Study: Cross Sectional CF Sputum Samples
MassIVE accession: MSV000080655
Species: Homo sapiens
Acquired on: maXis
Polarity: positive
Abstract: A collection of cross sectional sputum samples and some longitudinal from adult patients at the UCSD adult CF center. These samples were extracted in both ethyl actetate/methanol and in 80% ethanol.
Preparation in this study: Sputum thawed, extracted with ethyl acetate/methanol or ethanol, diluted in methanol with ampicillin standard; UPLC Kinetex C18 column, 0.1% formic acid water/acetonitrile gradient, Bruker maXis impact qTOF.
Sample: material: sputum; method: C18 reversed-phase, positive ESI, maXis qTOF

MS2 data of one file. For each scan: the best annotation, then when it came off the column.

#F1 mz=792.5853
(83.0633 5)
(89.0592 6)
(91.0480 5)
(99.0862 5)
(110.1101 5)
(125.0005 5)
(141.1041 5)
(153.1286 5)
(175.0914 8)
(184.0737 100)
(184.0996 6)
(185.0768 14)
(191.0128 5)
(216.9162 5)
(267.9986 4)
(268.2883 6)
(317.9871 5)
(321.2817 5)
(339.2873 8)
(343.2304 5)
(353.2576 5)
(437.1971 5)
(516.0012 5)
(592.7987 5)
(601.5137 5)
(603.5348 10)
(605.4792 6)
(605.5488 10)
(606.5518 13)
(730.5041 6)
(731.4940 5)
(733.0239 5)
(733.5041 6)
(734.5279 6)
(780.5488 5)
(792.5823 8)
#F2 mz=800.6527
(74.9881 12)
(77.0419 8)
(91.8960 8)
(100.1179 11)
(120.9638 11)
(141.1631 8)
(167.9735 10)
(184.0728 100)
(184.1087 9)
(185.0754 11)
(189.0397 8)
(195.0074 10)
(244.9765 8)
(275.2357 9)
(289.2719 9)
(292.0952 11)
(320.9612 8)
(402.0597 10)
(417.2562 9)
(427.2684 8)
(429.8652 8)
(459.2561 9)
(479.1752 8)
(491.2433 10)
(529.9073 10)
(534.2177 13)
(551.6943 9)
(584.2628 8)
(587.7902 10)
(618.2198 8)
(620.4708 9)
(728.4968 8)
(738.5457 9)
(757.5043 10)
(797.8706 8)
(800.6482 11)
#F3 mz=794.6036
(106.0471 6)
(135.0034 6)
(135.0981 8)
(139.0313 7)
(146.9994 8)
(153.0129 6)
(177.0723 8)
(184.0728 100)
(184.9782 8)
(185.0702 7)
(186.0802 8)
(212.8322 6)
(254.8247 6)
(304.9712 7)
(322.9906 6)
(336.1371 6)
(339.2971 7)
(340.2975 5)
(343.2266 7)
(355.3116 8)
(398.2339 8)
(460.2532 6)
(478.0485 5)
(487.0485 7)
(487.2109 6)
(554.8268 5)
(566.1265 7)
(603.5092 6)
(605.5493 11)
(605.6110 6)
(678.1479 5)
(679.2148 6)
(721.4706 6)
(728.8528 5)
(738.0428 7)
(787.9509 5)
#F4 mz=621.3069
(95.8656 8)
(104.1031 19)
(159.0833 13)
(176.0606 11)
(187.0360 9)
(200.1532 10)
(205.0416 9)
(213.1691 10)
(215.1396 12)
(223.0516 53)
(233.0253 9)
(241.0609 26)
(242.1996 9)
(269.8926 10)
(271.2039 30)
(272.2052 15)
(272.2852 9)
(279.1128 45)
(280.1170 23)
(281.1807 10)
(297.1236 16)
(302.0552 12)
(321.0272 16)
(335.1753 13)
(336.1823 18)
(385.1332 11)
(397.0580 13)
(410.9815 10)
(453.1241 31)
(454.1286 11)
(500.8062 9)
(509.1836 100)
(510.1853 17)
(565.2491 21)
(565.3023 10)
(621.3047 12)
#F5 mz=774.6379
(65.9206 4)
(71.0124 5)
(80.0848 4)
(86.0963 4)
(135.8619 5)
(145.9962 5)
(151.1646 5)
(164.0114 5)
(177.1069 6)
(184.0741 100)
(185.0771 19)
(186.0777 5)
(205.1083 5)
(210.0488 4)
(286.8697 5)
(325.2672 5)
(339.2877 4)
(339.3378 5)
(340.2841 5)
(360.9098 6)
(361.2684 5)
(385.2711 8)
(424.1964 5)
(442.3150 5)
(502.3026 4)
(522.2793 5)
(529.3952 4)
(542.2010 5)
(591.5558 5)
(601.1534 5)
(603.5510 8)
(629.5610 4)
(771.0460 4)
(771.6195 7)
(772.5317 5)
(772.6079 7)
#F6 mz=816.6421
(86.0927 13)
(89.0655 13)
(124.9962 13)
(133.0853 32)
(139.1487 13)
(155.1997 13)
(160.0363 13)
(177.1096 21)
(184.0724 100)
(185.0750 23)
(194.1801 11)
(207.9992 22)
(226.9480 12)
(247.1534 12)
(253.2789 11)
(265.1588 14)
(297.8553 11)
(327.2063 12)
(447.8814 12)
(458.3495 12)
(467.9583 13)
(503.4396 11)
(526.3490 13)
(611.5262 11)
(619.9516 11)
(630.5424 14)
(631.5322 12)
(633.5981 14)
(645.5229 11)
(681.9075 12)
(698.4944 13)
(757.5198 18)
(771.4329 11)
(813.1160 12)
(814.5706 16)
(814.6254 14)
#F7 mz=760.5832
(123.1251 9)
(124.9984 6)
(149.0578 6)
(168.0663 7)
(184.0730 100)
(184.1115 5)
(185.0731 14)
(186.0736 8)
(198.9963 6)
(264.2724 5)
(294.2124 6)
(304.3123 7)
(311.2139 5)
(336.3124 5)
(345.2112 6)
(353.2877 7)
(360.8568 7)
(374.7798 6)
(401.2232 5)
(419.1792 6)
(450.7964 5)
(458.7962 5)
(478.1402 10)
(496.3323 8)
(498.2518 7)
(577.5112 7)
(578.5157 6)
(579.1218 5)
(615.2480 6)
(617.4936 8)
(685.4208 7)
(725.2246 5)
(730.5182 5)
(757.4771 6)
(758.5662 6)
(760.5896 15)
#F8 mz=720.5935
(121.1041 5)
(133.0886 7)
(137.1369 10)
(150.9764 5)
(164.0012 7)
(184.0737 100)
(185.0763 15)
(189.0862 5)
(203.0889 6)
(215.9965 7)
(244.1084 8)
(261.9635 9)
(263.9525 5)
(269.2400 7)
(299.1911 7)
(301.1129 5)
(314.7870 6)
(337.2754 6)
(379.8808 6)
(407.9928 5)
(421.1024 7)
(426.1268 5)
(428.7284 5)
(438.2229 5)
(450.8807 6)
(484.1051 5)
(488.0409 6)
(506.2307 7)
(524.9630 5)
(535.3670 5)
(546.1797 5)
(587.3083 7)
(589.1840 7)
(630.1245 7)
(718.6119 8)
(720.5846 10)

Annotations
F1 (792.5853): [M+H]+ of PC O-38:6, C46H82NO7P (rule-based lipid annotation). RT 9.8 min.
Annotated peaks: m/z 125.0005 C2H6O4P+ | m/z 267.9986 C10H7NO6P+ | m/z 339.2873 C21H39O3+ | m/z 603.5348 C39H71O4+ | m/z 605.5488 C39H73O4+ | m/z 792.5823 precursor
F2 (800.6527): ether phosphatidylcholine; PC O-38:2; C46H90NO7P; [M+H]+. RT 8.3 min.
Annotated peaks: m/z 141.1631 C10H21+ | m/z 184.1087 C6H19NO3P+ | m/z 275.2357 C19H31O+ | m/z 289.2719 C17H37O3+ | m/z 800.6482 precursor
F3 (794.6036): ether phosphatidylcholine; PC O-38:5; C46H84NO7P; [M+H]+. RT 7.8 min.
Annotated peaks: m/z 398.2339 C24H32NO4+ | m/z 603.5092 C35H72O5P+ | m/z 605.5493 C39H73O4+
F4 (621.3069): Ion C33H51O7P2+, likely [M+H]+ of C33H50O7P2; structure open. RT 9.7 min.
Annotated peaks: m/z 223.0516 C11H12O3P+ | m/z 241.0609 C11H14O4P+ | m/z 271.2039 C19H27O+ | m/z 297.1236 C15H22O4P+ | m/z 321.0272 C11H15O7P2+ | m/z 385.1332 C18H27O5P2+ | m/z 397.0580 C17H19O7P2+ | m/z 453.1241 C21H27O7P2+ | m/z 509.1836 C25H35O7P2+ | m/z 565.2491 C29H43O7P2+ | m/z 621.3047 precursor
Candidates for C33H50O7P2 [M+H]+, with the chance of each: CC(C)(C)c1ccc(OP2OCC3(CO2)COP(=O)(Oc2ccc(C(C)(C)C)cc2C(C)(C)C)OC3)c(C(C)(C)C)c1: 0.45 | not listed: 0.55
F5 (774.6379): Lipid: PC O-36:1 (C44H88NO7P, [M+H]+). RT 8.4 min.
Annotated peaks: m/z 71.0124 C3H3O2+ | m/z 86.0963 C5H12N+ | m/z 164.0114 C4H7NO4P+ | m/z 339.2877 C21H39O3+ | m/z 340.2841 C20H38NO3+ | m/z 603.5510 C36H76O4P+ | m/z 629.5610 C38H78O4P+
F6 (816.6421): Level 3: PC 38:1 | C46H90NO8P | [M+H]+. RT 9.8 min.
Annotated peaks: m/z 139.1487 C10H19+ | m/z 160.0363 C2H11NO5P+ | m/z 207.9992 C5H7NO6P+ | m/z 247.1534 C12H23O5+ | m/z 265.1588 C19H21O+ | m/z 327.2063 C18H32O3P+ | m/z 526.3490 C25H53NO8P+ | m/z 645.5229 C37H74O6P+
F7 (760.5832): Fragments are those of a phosphatidylcholine. Mass fits PC 34:1, C42H82NO8P, as [M+H]+. RT 7.7 min.
Annotated peaks: m/z 168.0663 C8H10NO3+ | m/z 184.1115 C13H14N+ | m/z 401.2232 C24H34O3P+ | m/z 578.5157 C36H68NO4+ | m/z 617.4936 C35H70O6P+ | m/z 760.5896 precursor
F8 (720.5935): ether phosphatidylcholine; PC O-32:0; C40H82NO7P; [M+H]+. RT 8.3 min.
Annotated peaks: m/z 244.1084 C11H19NO3P+ | m/z 337.2754 C21H37O3+ | m/z 720.5846 precursor
